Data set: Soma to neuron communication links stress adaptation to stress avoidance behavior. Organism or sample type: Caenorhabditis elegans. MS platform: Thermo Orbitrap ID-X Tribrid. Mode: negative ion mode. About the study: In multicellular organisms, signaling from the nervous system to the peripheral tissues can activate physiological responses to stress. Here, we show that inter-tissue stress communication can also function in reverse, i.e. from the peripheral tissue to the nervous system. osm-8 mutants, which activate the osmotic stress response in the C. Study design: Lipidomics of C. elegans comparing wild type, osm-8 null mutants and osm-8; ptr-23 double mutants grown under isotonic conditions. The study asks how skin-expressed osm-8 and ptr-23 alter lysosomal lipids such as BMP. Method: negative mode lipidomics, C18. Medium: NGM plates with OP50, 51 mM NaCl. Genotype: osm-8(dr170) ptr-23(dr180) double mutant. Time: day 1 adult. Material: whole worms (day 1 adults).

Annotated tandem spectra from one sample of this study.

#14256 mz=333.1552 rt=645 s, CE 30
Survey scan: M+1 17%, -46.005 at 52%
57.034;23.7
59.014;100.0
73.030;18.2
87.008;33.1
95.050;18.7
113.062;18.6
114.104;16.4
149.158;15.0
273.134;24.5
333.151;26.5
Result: Composition C15H25O8-; not identified further. Estimated probability 0.98.
Peaks: 273.134 C13H21O6- | 95.050 C6H7O- | 87.008 C3H3O3- | 73.030 C3H5O2- | 59.014 C2H3O2- | 57.034 C3H5O-

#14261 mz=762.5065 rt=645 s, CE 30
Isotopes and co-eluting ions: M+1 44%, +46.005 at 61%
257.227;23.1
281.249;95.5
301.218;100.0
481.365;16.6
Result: Likely formula C43H74NO8P ([M-H]-, ion C43H73NO8P-). Class: Glycerophospholipids. Estimated probability 0.99.
Peaks: 481.365 C25H54O6P- | 301.218 C20H29O2- | 281.249 C18H33O2- | 257.227 C19H29-

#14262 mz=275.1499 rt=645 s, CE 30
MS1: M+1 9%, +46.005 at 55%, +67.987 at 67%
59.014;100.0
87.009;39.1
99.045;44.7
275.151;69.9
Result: Composition C13H23O6-; not identified further. Estimated probability 0.93.
Peaks: 275.151 C13H23O6- precursor | 99.045 C5H7O2- | 87.009 C3H3O3- | 59.014 C2H3O2-
